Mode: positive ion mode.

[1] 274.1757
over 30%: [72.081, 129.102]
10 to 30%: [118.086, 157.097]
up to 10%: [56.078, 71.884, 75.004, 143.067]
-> C12H24N3O4+; most likely C12H23N3O4 as [M+H]+. No structure assigned. Retention time: 5.2 min.
Peak assignments: 157.097: C7H13N2O2+; 129.102: C6H13N2O+; 118.086: C5H12NO2+; 72.081: C4H10N+
Candidates for C12H23N3O4 [M+H]+, with the chance of each: Gly-Val-Val, CC(C)C(NC(=O)C(NC(=O)CN)C(C)C)C(=O)O (45%); Val-Gly-Val, CC(C)C(N)C(=O)NCC(=O)NC(C(=O)O)C(C)C (5%); other (50%)

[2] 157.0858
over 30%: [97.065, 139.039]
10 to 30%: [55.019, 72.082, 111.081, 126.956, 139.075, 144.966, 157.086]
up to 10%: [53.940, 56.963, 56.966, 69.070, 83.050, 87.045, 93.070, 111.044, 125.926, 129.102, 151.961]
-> Composition C8H13O3+; not identified further. Retention time: 5.3 min.
Peak assignments: 157.086: precursor; 139.075: C8H11O2+; 111.081: C7H11O+; 111.044: C6H7O2+; 97.065: C6H9O+; 93.070: C7H9+; 87.045: C4H7O2+; 83.050: C5H7O+; 69.070: C5H9+; 55.019: C3H3O+
Candidates for C8H12O3 [M+H]+, with the chance of each: acetyl (E)-hex-3-enoate, CCC=CCC(=O)OC(C)=O (5%); [(E)-4-hydroxybut-2-enyl] cyclopropanecarboxylate, O=C(OCC=CCO)C1CC1 (4%); CC=CC(=O)OCC=CCO (in silico) (4%); other (87%)

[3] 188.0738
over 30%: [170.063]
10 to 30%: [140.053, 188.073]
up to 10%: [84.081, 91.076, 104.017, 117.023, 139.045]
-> C8H14NO2S+; most likely C8H13NO2S as [M+H]+. No structure assigned. Class: Azoles. Retention time: 5.3 min.
Peak assignments: 188.073: precursor; 170.063: C8H12NOS+; 140.053: C7H10NS+; 104.017: C3H6NOS+; 91.076: C4H11O2+; 84.081: C5H10N+

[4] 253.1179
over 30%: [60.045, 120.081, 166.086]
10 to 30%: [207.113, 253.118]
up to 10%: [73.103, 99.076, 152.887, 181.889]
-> Ser-phe, NC(CO)C(=O)NC(Cc1ccccc1)C(=O)O or a close isomer (C12H16N2O4, [M+H]+). Class: Carboxylic acids and derivatives. Retention time: 5.3 min.
Peak assignments: 253.118: precursor; 207.113: C11H15N2O2+; 166.086: C9H12NO2+; 120.081: C8H10N+; 60.045: C2H6NO+
Candidates for C12H16N2O4 [M+H]+, with the chance of each: Ser-phe, NC(CO)C(=O)NC(Cc1ccccc1)C(=O)O (92%); other (8%)

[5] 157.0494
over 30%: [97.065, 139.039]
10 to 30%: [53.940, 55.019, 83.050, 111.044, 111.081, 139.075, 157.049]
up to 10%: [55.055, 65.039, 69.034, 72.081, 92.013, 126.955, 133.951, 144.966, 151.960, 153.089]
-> C7H9O4+; most likely C7H8O4 as [M+H]+. No structure assigned. Retention time: 5.3 min.
Peak assignments: 157.049: precursor; 139.039: C7H7O3+; 111.044: C6H7O2+; 83.050: C5H7O+; 69.034: C4H5O+; 65.039: C5H5+; 55.019: C3H3O+

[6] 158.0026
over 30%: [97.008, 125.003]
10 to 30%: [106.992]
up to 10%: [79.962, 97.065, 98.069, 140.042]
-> Not annotated. Retention time: 5.4 min.

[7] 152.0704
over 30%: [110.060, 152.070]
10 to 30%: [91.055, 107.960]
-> C8H10NO2+; most likely C8H9NO2 as [M+H]+. No structure assigned. Retention time: 5.4 min.
Peak assignments: 152.070: precursor; 110.060: C6H8NO+; 91.055: C7H7+

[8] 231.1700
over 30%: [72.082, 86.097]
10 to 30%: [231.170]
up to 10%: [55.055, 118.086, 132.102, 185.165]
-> [M+H]+ of ValylIsoleucine (C11H22N2O3); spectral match. CCC(C)C(NC(=O)C(N)C(C)C)C(=O)O A positional isomer or stereoisomer could give the same spectrum. Belongs to Organic acids and derivatives > Carboxylic acids and derivatives. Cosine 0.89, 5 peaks. Retention time: 5.5 min.
Peak assignments: 231.170: precursor; 185.165: C10H21N2O+; 132.102: C6H14NO2+; 86.097: C5H12N+; 72.082: C4H10N+; 55.055: C4H7+

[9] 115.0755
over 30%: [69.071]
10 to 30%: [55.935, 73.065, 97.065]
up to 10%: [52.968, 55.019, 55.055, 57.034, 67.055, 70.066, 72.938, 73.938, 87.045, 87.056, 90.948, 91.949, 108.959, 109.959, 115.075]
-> C6H11O2+; most likely C6H10O2 as [M+H]+. No structure assigned. Class: Lactones. Retention time: 5.5 min.
Peak assignments: 115.075: precursor; 97.065: C6H9O+; 73.065: C4H9O+; 69.071: C5H9+; 57.034: C3H5O+; 55.055: C4H7+
Candidates for C6H10O2 [M+H]+, with the chance of each: Caprolactone, O=C1CCCCCO1 (26%); other (74%)

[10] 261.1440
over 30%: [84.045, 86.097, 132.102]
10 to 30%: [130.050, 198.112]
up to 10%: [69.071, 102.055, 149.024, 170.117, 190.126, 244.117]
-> C11H20N2O5, seen as [M+H]+. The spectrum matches gamma-Glutamylleucine, CC(C)CC(NC(=O)CCC(N)C(=O)O)C(=O)O (MSI level 2). Regioisomers cannot be ruled out by MS2. Compound class: Carboxylic acids and derivatives. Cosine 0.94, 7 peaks. Retention time: 5.6 min.
Peak assignments: 170.117: C9H16NO2+; 132.102: C6H14NO2+; 130.050: C5H8NO3+; 102.055: C4H8NO2+; 86.097: C5H12N+; 84.045: C4H6NO+

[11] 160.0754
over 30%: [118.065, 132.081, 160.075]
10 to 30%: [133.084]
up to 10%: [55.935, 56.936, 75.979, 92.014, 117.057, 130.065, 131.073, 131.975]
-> C10H10NO+; most likely C10H9NO as [M+H]+. No structure assigned. Class: Indoles and derivatives. Retention time: 5.7 min.
Peak assignments: 160.075: precursor; 132.081: C9H10N+; 118.065: C8H8N+
Candidates for C10H9NO [M+H]+, with the chance of each: Indole-3-acetaldehyde, O=CCc1c[nH]c2ccccc12 (17%); other (83%)

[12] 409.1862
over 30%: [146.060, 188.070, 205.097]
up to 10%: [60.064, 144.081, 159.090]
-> Composition C22H25N4O4+; not identified further. Class: Indoles and derivatives. Retention time: 5.7 min.
Peak assignments: 205.097: C11H13N2O2+; 188.070: C11H10NO2+; 146.060: C9H8NO+; 144.081: C10H10N+
Candidates for C11H12N2O2 [2M+H]+, with the chance of each: Tryptophan, NC(Cc1c[nH]c2ccccc12)C(=O)O (30%); other (70%)

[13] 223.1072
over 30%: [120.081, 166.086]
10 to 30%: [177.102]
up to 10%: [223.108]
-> Neutral formula C11H14N2O3 ([M+H]+); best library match Glycyl-L-phenylalanine, SMILES c1ccc(CC(NC(=O)CN)C(=O)O)cc1. Compound class: Organic acids and derivatives > Carboxylic acids and derivatives. Retention time: 5.8 min.
Peak assignments: 223.108: precursor; 177.102: C10H13N2O+; 166.086: C9H12NO2+ (*NC(Cc1ccccc1)C(=O)O); 120.081: C8H10N+ phenylalanine immonium

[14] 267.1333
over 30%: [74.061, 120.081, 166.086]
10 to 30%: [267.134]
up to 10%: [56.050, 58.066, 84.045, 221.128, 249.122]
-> Level 2: H-Thr-Phe-OH | C13H18N2O4 | [M+H]+ | CC(O)C(N)C(=O)NC(Cc1ccccc1)C(=O)O. Class: Organic acids and derivatives > Carboxylic acids and derivatives. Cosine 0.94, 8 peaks. Retention time: 5.8 min.
Peak assignments: 267.134: precursor; 221.128: C12H17N2O2+; 166.086: C9H12NO2+ (*NC(Cc1ccccc1)C(=O)O); 120.081: C8H10N+ phenylalanine immonium; 84.045: C4H6NO+; 74.061: C3H8NO+; 58.066: C3H8N+; 56.050: C3H6N+

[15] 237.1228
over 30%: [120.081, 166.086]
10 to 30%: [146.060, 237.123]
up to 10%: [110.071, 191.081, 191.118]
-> C12H17N2O3+; most likely C12H16N2O3 as [M+H]+. No structure assigned. Class: Carboxylic acids and derivatives. Retention time: 5.8 min.
Peak assignments: 237.123: precursor; 191.118: C11H15N2O+; 191.081: C10H11N2O2+; 166.086: C9H12NO2+; 146.060: C9H8NO+; 120.081: C8H10N+
Candidates for C12H16N2O3 [M+H]+, with the chance of each: Ala-phe, CC(N)C(=O)NC(Cc1ccccc1)C(=O)O (30%); other (70%)

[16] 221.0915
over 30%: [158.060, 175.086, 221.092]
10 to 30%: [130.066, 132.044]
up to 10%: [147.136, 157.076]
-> C11H13N2O3+; most likely C11H12N2O3 as [M+H]+. No structure assigned. Class: Indoles and derivatives. Retention time: 5.8 min.
Peak assignments: 221.092: precursor; 175.086: C10H11N2O+; 158.060: C10H8NO+; 157.076: C10H9N2+; 132.044: C8H6NO+; 130.066: C9H8N+
Candidates for C11H12N2O3 [M+H]+, with the chance of each: Oxindolylalanine, NC(CC1C(=O)Nc2ccccc21)C(=O)O (38%); O=C(O)C1CC2c3ccccc3NOC2N1 (4%); 2-(3-amino-2-oxo-3,4-dihydro-1H-quinolin-4-yl)acetic acid, NC1C(=O)Nc2ccccc2C1CC(=O)O (4%); O=C(O)C1CC2(O)c3ccccc3NC2N1 (3%); other (51%)

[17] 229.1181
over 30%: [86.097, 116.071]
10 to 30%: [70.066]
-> C10H17N2O4+; most likely C10H16N2O4 as [M+H]+. No structure assigned. Retention time: 5.8 min.
Peak assignments: 116.071: C5H10NO2+; 86.097: C5H12N+; 70.066: C4H8N+
Candidates for C10H16N2O4 [M+H]+, with the chance of each: Pyroglutamylvaline, CC(C)C(NC(=O)C1CCC(=O)N1)C(=O)O (24%); Hydroxyprolyl-Proline, O=C(O)C1CCCN1C(=O)C1CC(O)CN1 (3%); CC(C)C(N)C(=O)N1C(=O)CCC1C(=O)O (3%); other (70%)

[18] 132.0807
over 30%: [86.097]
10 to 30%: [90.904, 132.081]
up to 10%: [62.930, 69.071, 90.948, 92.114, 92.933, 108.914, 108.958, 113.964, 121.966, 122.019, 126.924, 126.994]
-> Unknown. Retention time: 5.9 min.

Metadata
MS platform: Q Exactive
Study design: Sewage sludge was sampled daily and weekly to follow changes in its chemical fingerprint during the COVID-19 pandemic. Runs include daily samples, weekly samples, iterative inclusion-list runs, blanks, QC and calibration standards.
Material: sewage sludge
Method: iterative inclusion list acquisition
Title: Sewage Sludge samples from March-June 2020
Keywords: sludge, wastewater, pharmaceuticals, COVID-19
